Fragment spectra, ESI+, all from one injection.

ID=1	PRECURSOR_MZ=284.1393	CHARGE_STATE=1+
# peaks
> 130.065	100 = C9H8N+ indolylmethyl (quinolinium)
> 284.139	46 = C16H18N3O2+ (precursor)
> 170.060	19 = C11H8NO+
> 243.088	11
> 132.081	10 = C9H10N+ from *Cc1c[nH]c2ccccc12
> 131.069	5
> 115.087	4 = C5H11N2O+
> 153.066	4 = C7H9N2O2+ from *C1NC(=O)C2CCCN2C1=O
> 70.065	3
> 125.071	3 = C6H9N2O+
> 267.113	2
> 155.081	2 = C7H11N2O2+ from *C1NC(=O)C2CCCN2C1=O
Assignment: cyclo(L-Trp-L-Pro), C16H17N3O2, [M+H]+, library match (level 2). SMILES O=C1NC(Cc2c[nH]c3ccccc23)C(=O)N2CCCC12. Observed at 496 s.

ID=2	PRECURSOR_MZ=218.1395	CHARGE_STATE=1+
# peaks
> 150.077	100 = C6H8N5+ (C5H8 lost)
> 162.077	90 = C7H8N5+ (C4H8 lost)
> 218.140	73 = C11H16N5+ (precursor)
> 69.070	6 = C5H9+
> 155.070	5
> 151.081	3
> 163.081	3
Assignment: Likely formula C11H15N5 ([M+H]+, ion C11H16N5+). Confidence 0.99. Observed at 335 s.
Possible structures for C11H15N5 [M+H]+ (probability): 0.38 9-methyl-N-(3-methylbut-2-enyl)purin-6-amine, CC(C)=CCNc1ncnc2c1ncn2C | 0.17 CC(C)=CCNc1ncnc2c1cnn2C | 0.04 N-methyl-N-(3-methylbut-2-enyl)-7H-purin-6-amine, CC(C)=CCN(C)c1ncnc2nc[nH]c12 | 0.03 7-methyl-N-(3-methylbut-2-enyl)purin-6-amine, CC(C)=CCNc1ncnc2ncn(C)c12 | 0.38 not listed

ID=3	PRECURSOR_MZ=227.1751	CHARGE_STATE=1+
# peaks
> 227.175	100 = C12H23N2O2+ (precursor)
> 86.096	33 = C5H12N+
> 182.154	16 = C11H20NO+ (CH3NO lost)
> 199.180	14 = C11H23N2O+ (CO lost)
> 187.087	8
> 154.159	6 = C10H20N+ (C2H3NO2 lost)
> 185.128	4 = C9H17N2O2+ (C3H6 lost)
> 114.091	4 = C6H12NO+
> 209.165	3 = C12H21N2O+ (H2O lost)
> 186.185	3
> 185.071	2
> 186.149	2 = C10H20NO2+ (C2H3N lost)
> 186.091	1
> 200.184	1
> 87.100	1
> 183.157	1
> 86.060	1
> 199.123	1
> 69.070	1
Assignment: Ion formula C12H23N2O2+; adduct and structure open. Confidence 1.00. Observed at 583 s.

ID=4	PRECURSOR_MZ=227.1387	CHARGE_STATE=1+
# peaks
> 227.139	100 = C11H19N2O3+ (precursor)
> 86.096	34 = C5H12N+
> 114.055	5 = C5H8NO2+
> 86.060	5 = C4H8NO+
> 181.134	4 = C10H17N2O+ (CH2O2 lost)
> 114.091	4 = C6H12NO+
> 185.129	3 = C9H17N2O2+ (C2H2O lost)
> 209.128	2 = C11H17N2O2+ (H2O lost)
> 209.165	2
> 199.144	2 = C10H19N2O2+ (CO lost)
> 87.100	1
> 154.123	1 = C9H16NO+ (C2H3NO2 lost)
> 165.089	1
Assignment: Likely formula C11H18N2O3 ([M+H]+, ion C11H19N2O3+). Confidence 0.93. Observed at 290 s.
Possible structures for C11H18N2O3 [M+H]+ (probability): 0.27 CC(C)CC1NC(=O)C2C(O)CCN2C1=O | 0.12 cyclo(L-Leu-L-4-Hyp), CC(C)CC1NC(=O)C2CC(O)CN2C1=O | 0.09 cyclo(2-Hydroxy-Pro-Leu), CC(C)CC1NC(=O)C2(O)CCCN2C1=O | 0.06 CCC(C)C1NC(=O)C2C(O)CCN2C1=O | 0.06 CC(C)CC1N=C(O)C2CCC(O)N2C1=O | 0.40 not listed

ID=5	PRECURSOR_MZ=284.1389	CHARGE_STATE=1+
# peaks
> 130.065	100 = C9H8N+ indolylmethyl (quinolinium)
> 284.139	49 = C16H18N3O2+ (precursor)
> 170.060	20 = C11H8NO+
> 132.081	11 = C9H10N+ from *Cc1c[nH]c2ccccc12
> 115.087	5 = C5H11N2O+
> 131.068	4
> 153.066	4 = C7H9N2O2+ from *C1NC(=O)C2CCCN2C1=O
> 70.065	4
> 125.071	3 = C6H9N2O+
> 159.092	2 = C10H11N2+ tryptophan immonium
Assignment: cyclo(L-Trp-L-Pro), C16H17N3O2, [M+H]+, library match (level 2). SMILES O=C1NC(Cc2c[nH]c3ccccc23)C(=O)N2CCCC12. Observed at 473 s.

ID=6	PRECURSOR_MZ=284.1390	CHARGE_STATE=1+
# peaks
> 130.065	100 = C9H8N+
> 284.139	45 = C16H18N3O2+ (precursor)
> 243.088	27
> 170.060	18 = C11H8NO+
> 132.081	9 = C9H10N+
> 177.088	8
> 243.113	7
> 197.012	5
> 131.068	4
> 115.086	4 = C5H11N2O+
> 153.066	4 = C7H9N2O2+
> 261.042	4
> 70.065	3
> 125.071	3 = C6H9N2O+
> 267.113	2
> 155.081	2 = C7H11N2O2+
Assignment: [M+H]+ of C16H17N3O2. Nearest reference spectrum cyclo(L-Trp-L-Pro), C1CCC2C(=O)NC(Cc3c[nH]c4ccccc34)C(=O)N12; the fit is partial, so an isomer is as likely. Observed at 516 s.

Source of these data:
Source: Micromonospora chokoriensis
Acquired on: Q Exactive
Preparation in this study: Bligh and Dyer liquid-liquid extraction of agar-grown cultures; dried lower layer reconstituted in methanol; LC-MS/MS on Q Exactive.
Medium: A1 agar
Method: Q Exactive
Extract: Bligh and Dyer extraction, lower layer, methanol reconstituted
Study: Micromonospora DesFerrioxamines
